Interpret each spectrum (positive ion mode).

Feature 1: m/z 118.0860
strong (>30%): 58.0660 [C3H8N+] 53.0250 51.0223 [C4H3+]
medium (5-30%): 59.0669 50.0144
Result: Composition C5H12NO2+; not identified further. Confidence 0.96. Retention time: 1.1 min.

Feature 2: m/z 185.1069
strong (>30%): 140.0488 [C10H6N+] 139.0558 107.0577 92.0485 [C6H6N+] 89.0372 [C7H5+] 80.0491 [C5H6N+] 77.0381 [C6H5+] 65.0385 [C5H5+] 63.0252 54.0391 53.0379 [C4H5+] 51.0237 [C4H3+] 50.0145
medium (5-30%): 101.0371 [C8H5+] 93.0546 81.0516 66.0320 [C4H4N+] 64.0174 [C4H2N+]
Result: Likely formula C12H12N2 ([M+H]+, ion C12H13N2+). Confidence 0.97. Retention time: 1.8 min.

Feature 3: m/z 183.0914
strong (>30%): 154.0631 [C11H8N+] 140.0510 115.0378 113.0380 [C9H5+] 101.0392 [C8H5+] 89.0379 [C7H5+] 77.0380 [C6H5+] 65.0388 [C5H5+] 63.0224 [C5H3+] 53.0392 [C4H5+] 51.0220 [C4H3+]
medium (5-30%): 139.0510 130.0607 128.0497 [C9H6N+] 93.0550 80.0472 64.0282 50.0137
Result: Likely formula C12H10N2 ([M+H]+, ion C12H11N2+). Confidence 0.95. Retention time: 1.7 min.
Candidates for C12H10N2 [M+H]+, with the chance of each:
5,10-dihydrophenazine, c1ccc2c(c1)Nc1ccccc1N2 (0.20)
9H-carbazol-3-amine, Nc1ccc2[nH]c3ccccc3c2c1 (0.05)
other (0.75)

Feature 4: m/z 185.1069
strong (>30%): 93.0584 89.0393 [C7H5+] 80.0500 [C5H6N+] 66.0450 65.0372 [C5H5+] 63.0222 [C5H3+] 54.0412 51.0223 [C4H3+]
medium (5-30%): 139.0546 [C11H7+] 129.0510 115.0553 [C9H7+] 113.0353 108.0663 92.0432 81.0530 79.0484 64.0266 53.0370 [C4H5+]
Result: Likely formula C12H12N2 ([M+H]+, ion C12H13N2+). Confidence 0.96. Retention time: 1.8 min.

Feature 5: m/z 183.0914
strong (>30%): 127.0534 [C10H7+] 101.0369 [C8H5+] 89.0371 [C7H5+] 77.0386 [C6H5+] 75.0212 65.0382 [C5H5+] 53.0389 [C4H5+] 51.0228 [C4H3+]
medium (5-30%): 139.0527 [C11H7+] 128.0469 125.0398 114.0456 113.0376 [C9H5+] 102.0330 [C7H4N+] 90.0325 [C6H4N+] 87.0228 63.0213 [C5H3+] 51.0099
Result: Likely formula C12H10N2 ([M+H]+, ion C12H11N2+). Confidence 0.92. Retention time: 1.7 min.
Candidates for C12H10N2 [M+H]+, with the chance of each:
5,10-dihydrophenazine, c1ccc2c(c1)Nc1ccccc1N2 (0.15)
other (0.85)

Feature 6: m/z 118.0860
strong (>30%): 58.0646 [C3H8N+]
medium (5-30%): 62.9282 61.0038 59.0615 55.9334 51.0218 [C4H3+]
Result: Composition C5H12NO2+; not identified further. Confidence 0.91. Retention time: 1.3 min.

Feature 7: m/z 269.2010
strong (>30%): 169.0839 167.0715 108.0617 107.0600 [C6H7N2+] 80.0490 [C5H6N+] 77.0384 [C6H5+]
medium (5-30%): 168.0800 [C12H10N+] 166.0669 139.0572 118.0630 117.0575 104.0497 [C7H6N+] 93.0567 91.0535 [C7H7+] 81.0555 78.0387 67.0480 53.0384 [C4H5+]
Result: Likely formula C18H24N2 ([M+H]+, ion C18H25N2+). Confidence 0.97. Retention time: 1.8 min.
Candidates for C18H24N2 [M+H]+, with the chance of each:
6PPD, CC(C)CC(C)Nc1ccc(Nc2ccccc2)cc1 (0.30)
4-N-hexan-2-yl-1-N-phenylbenzene-1,4-diamine, CCCCC(C)Nc1ccc(Nc2ccccc2)cc1 (0.21)
4-N-(3-methylpentan-2-yl)-1-N-phenylbenzene-1,4-diamine, CCC(C)C(C)Nc1ccc(Nc2ccccc2)cc1 (0.04)
other (0.45)

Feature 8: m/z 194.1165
strong (>30%): 77.0381 [C6H5+] 58.0638 [C3H8N+] 51.0220 [C4H3+]
medium (5-30%): 107.9027 90.9015 78.0424 65.0357 56.0500 [C3H6N+] 56.0217 55.0175 [C3H3O+] 50.0143
weak (<5%): 78.9712 60.9872
Result: Likely formula C11H15NO2 ([M+H]+, ion C11H16NO2+). Confidence 0.77. Retention time: 0.6 min.

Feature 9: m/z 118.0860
strong (>30%): 58.0650 [C3H8N+] 55.9347
medium (5-30%): 65.9227 57.0530
Result: Composition C5H12NO2+; not identified further. Confidence 1.00. Retention time: 0.7 min.

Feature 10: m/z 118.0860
strong (>30%): 58.0649 [C3H8N+] 51.0224 [C4H3+]
medium (5-30%): 72.9362 56.0477 [C3H6N+] 50.0144
weak (<5%): 92.8989
Result: Composition C5H12NO2+; not identified further. Confidence 0.96. Retention time: 1.2 min.

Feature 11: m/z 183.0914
strong (>30%): 140.0492 [C10H6N+] 139.0562 128.0585 127.0537 [C10H7+] 126.0444 113.0375 [C9H5+] 102.0437 101.0371 [C8H5+] 90.0396 89.0370 [C7H5+] 87.0231 78.0410 77.0382 [C6H5+] 74.0140 65.0360 63.0223 [C5H3+] 53.0385 [C4H5+] 52.0406
Result: Likely formula C12H10N2 ([M+H]+, ion C12H11N2+). Confidence 0.96. Retention time: 1.7 min.

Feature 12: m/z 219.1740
strong (>30%): 103.0540 [C8H7+] 91.0535 [C7H7+] 77.0373 [C6H5+] 65.0389 [C5H5+] 51.0229 [C4H3+]
medium (5-30%): 133.0634 [C9H9O+] 129.0676 128.0602 127.0505 115.0520 92.0558 79.0528 [C6H7+] 78.0401 67.0530 [C5H7+] 56.0581 53.0321 50.0166
weak (<5%): 84.0766
Result: Composition C15H23O+; not identified further. Confidence 0.99. Retention time: 1.8 min.

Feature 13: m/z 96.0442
strong (>30%): 52.0183 [C3H2N+] 50.0145
medium (5-30%): 75.0091 52.0277 51.0240 [C4H3+] 51.0120
weak (<5%): 55.9363
Result: Likely formula C5H5NO ([M+H]+, ion C5H6NO+). Confidence 0.95. Retention time: 0.4 min.
Candidates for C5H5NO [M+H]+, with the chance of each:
2-Pyridone, O=c1cccc[nH]1 (0.22)
Pyridine-N-oxide, [O-][n+]1ccccc1 (0.04)
3-hydroxypyridine, Oc1cccnc1 (0.04)
N-cyclopent-2-yn-1-ylidenehydroxylamine, ON=C1C#CCC1 (0.04)
pyran-4-imine, N=c1ccocc1 (0.04)
other (0.62)

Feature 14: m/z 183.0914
strong (>30%): 139.0524 [C11H7+] 113.0382 [C9H5+] 101.0365 89.0379 [C7H5+] 87.0231 78.0430 77.0378 [C6H5+] 63.0227 [C5H3+] 51.0225 [C4H3+]
medium (5-30%): 153.0575 127.0507 102.0427 90.0424 88.0291 86.0132 75.0222 65.0380 [C5H5+] 53.0385 [C4H5+]
Result: Likely formula C12H10N2 ([M+H]+, ion C12H11N2+). Confidence 0.97. Retention time: 1.7 min.
Candidates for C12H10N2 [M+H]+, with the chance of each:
5,10-dihydrophenazine, c1ccc2c(c1)Nc1ccccc1N2 (0.07)
9H-carbazol-3-amine, Nc1ccc2[nH]c3ccccc3c2c1 (0.05)
other (0.88)

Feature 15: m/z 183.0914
strong (>30%): 89.0369 [C7H5+] 77.0371 [C6H5+] 63.0225 [C5H3+] 53.0387 [C4H5+] 51.0230 [C4H3+]
medium (5-30%): 166.0679 140.0568 140.0486 [C10H6N+] 139.0549 [C11H7+] 128.0513 127.0514 115.0515 101.0390 [C8H5+] 87.0255 78.0404 75.0226 65.0374 [C5H5+] 64.0302
Result: Likely formula C12H10N2 ([M+H]+, ion C12H11N2+). Confidence 0.97. Retention time: 1.7 min.
Candidates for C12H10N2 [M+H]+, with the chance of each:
5,10-dihydrophenazine, c1ccc2c(c1)Nc1ccccc1N2 (0.07)
9H-carbazol-3-amine, Nc1ccc2[nH]c3ccccc3c2c1 (0.05)
other (0.88)

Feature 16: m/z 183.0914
strong (>30%): 140.0471 139.0538 [C11H7+] 127.0545 [C10H7+] 116.0553 113.0372 [C9H5+] 89.0382 [C7H5+] 77.0374 [C6H5+] 75.0221 65.0370 [C5H5+] 63.0224 [C5H3+] 51.0223 [C4H3+]
medium (5-30%): 133.0674 130.0606 102.0455 101.0378 [C8H5+] 86.0146 53.0385 [C4H5+] 52.0175 [C3H2N+]
Result: Likely formula C12H10N2 ([M+H]+, ion C12H11N2+). Confidence 0.96. Retention time: 1.7 min.
Candidates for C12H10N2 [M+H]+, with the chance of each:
5,10-dihydrophenazine, c1ccc2c(c1)Nc1ccccc1N2 (0.07)
9H-carbazol-3-amine, Nc1ccc2[nH]c3ccccc3c2c1 (0.05)
other (0.88)

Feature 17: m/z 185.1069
strong (>30%): 113.0370 [C9H5+] 81.0571 80.0489 [C5H6N+] 66.0456 65.0371 [C5H5+] 54.0399 53.0383 [C4H5+] 51.0228 [C4H3+]
medium (5-30%): 166.0676 140.0587 139.0559 115.0498 114.0345 104.0559 92.0519 89.0365 67.0420 50.0168
Result: Likely formula C12H12N2 ([M+H]+, ion C12H13N2+). Confidence 0.98. Retention time: 1.8 min.

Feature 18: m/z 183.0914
strong (>30%): 154.0640 [C11H8N+] 140.0493 [C10H6N+] 139.0506 127.0518 89.0365 78.0439 77.0382 [C6H5+] 65.0382 [C5H5+] 63.0225 [C5H3+] 51.0224 [C4H3+]
medium (5-30%): 128.0571 113.0374 [C9H5+] 102.0458 101.0386 [C8H5+] 88.0177 87.0193 53.0374 [C4H5+] 50.0143
Result: Likely formula C12H10N2 ([M+H]+, ion C12H11N2+). Confidence 0.96. Retention time: 1.7 min.
Candidates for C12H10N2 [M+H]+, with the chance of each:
5,10-dihydrophenazine, c1ccc2c(c1)Nc1ccccc1N2 (0.07)
9H-carbazol-3-amine, Nc1ccc2[nH]c3ccccc3c2c1 (0.05)
other (0.88)

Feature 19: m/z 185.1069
strong (>30%): 139.0548 [C11H7+] 115.0506 101.0377 [C8H5+] 93.0572 89.0390 [C7H5+] 80.0496 [C5H6N+] 75.0195 66.0462 65.0389 [C5H5+] 63.0224 [C5H3+] 54.0346 [C3H4N+] 53.0385 [C4H5+] 51.0233 [C4H3+]
medium (5-30%): 141.0511 107.0591 [C6H7N2+] 88.0299 78.0431 67.0502
Result: Likely formula C12H12N2 ([M+H]+, ion C12H13N2+). Confidence 0.94. Retention time: 1.8 min.
Candidates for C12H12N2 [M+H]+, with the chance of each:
N-Phenyl-1,4-benzenediamine, Nc1ccc(Nc2ccccc2)cc1 (0.09)
N-[(Z)-1H-pyridin-2-ylidenemethyl]aniline, C1=CNC(=CNc2ccccc2)C=C1 (0.07)
other (0.84)

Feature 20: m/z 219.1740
strong (>30%): 128.0615 115.0532 [C9H7+] 105.0668 91.0536 [C7H7+] 79.0543 [C6H7+] 78.0459 77.0387 [C6H5+] 65.0379 [C5H5+] 53.0384 [C4H5+]
medium (5-30%): 141.0700 129.0673 127.0530 116.0618 109.0082 108.0021 93.0692 [C7H9+] 89.0406 51.0231 [C4H3+]
Result: Composition C15H23O+; not identified further. Confidence 0.99. Retention time: 1.7 min.

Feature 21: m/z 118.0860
strong (>30%): 62.0130 58.0644 [C3H8N+]
medium (5-30%): 61.9296 56.0485 [C3H6N+] 55.9364
Result: Composition C5H12NO2+; not identified further. Confidence 1.00. Retention time: 0.2 min.

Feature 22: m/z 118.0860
strong (>30%): 62.0153 58.0642 [C3H8N+] 55.9341
medium (5-30%): 53.0131
Result: Composition C5H12NO2+; not identified further. Likely class: Carboxylic acids and derivatives. Confidence 0.93. Retention time: 0.5 min.

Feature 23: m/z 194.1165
strong (>30%): 79.0398 77.0378 [C6H5+] 65.0373 [C5H5+] 56.0481 [C3H6N+] 51.0229 [C4H3+]
medium (5-30%): 164.0482 141.9248 119.9859 90.0454 89.0387 [C7H5+] 67.0540 [C5H7+] 67.0160 [C4H3O+] 63.0244 [C5H3+] 60.9857 58.0642 [C3H8N+] 55.0144 54.0451 53.0384 [C4H5+]
Result: Likely formula C11H15NO2 ([M+H]+, ion C11H16NO2+). Likely class: Benzodioxoles. Confidence 0.94. Retention time: 0.9 min.
Candidates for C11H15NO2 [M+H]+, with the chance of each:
3,4-Methylenedioxy-N-methylamphetamine (MDMA), CNC(C)Cc1ccc2c(c1)OCO2 (0.41)
other (0.59)

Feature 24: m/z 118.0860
strong (>30%): 58.0668 51.0222 [C4H3+] 50.0154
weak (<5%): 74.0142
Result: Composition C5H12NO2+; not identified further. Confidence 0.96. Retention time: 1.2 min.

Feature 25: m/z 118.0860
strong (>30%): 58.0643 [C3H8N+] 55.9338
medium (5-30%): 61.9260 53.9399
Result: Composition C5H12NO2+; not identified further. Confidence 0.98. Retention time: 0.8 min.

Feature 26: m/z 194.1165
strong (>30%): 77.0393 [C6H5+] 63.0219 [C5H3+] 51.0232 [C4H3+]
medium (5-30%): 118.0402 107.0495 [C7H7O+] 102.0471 90.0402 89.0381 [C7H5+] 81.0356 65.0385 [C5H5+] 58.0619 56.9664 55.0164 [C3H3O+] 54.0408 52.0271 50.0171
weak (<5%): 57.0249
Result: Tentative composition C11H16NO2+. Confidence 0.51. Retention time: 0.1 min.

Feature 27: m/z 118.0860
strong (>30%): 76.9501 65.0388 [C5H5+] 58.0640 [C3H8N+] 56.0476 52.9477 51.0226 [C4H3+]
medium (5-30%): 73.9287 62.0153 50.0142
Result: Composition C5H12NO2+; not identified further. Confidence 1.00. Retention time: 1.4 min.

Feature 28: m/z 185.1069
strong (>30%): 80.0493 [C5H6N+] 65.0384 [C5H5+] 54.0402 53.0375 [C4H5+] 51.0223 [C4H3+]
medium (5-30%): 140.0533 139.0563 118.0529 113.0383 [C9H5+] 86.0144 81.0532 81.0410 78.0331 [C5H4N+] 77.0385 [C6H5+] 66.0456 66.0322 [C4H4N+] 63.0227 [C5H3+] 62.0142
Result: Likely formula C12H12N2 ([M+H]+, ion C12H13N2+). Confidence 0.97. Retention time: 1.8 min.

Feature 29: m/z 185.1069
strong (>30%): 80.0496 [C5H6N+] 65.0377 [C5H5+]
medium (5-30%): 164.0493 141.0498 139.0539 [C11H7+] 129.0657 113.0413 92.0502 [C6H6N+] 91.0407 89.0394 [C7H5+] 81.0560 75.0219 66.0465 66.0359 63.0202 54.0401 53.0377 [C4H5+] 51.0243 [C4H3+]
Result: Likely formula C12H12N2 ([M+H]+, ion C12H13N2+). Confidence 0.96. Retention time: 1.8 min.

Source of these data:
Organism or sample type: Antarctic bacteria
Instrument: Agilent QTOF
Study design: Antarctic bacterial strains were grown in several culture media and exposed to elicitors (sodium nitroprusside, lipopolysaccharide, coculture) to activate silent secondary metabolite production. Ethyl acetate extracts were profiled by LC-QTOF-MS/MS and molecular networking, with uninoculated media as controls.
This injection: treatment: sodium nitroprusside (SNP); medium: ISP4
Title: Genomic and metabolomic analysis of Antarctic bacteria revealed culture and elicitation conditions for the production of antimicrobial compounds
Tags: Metabolome, Antarctic, Bacteria
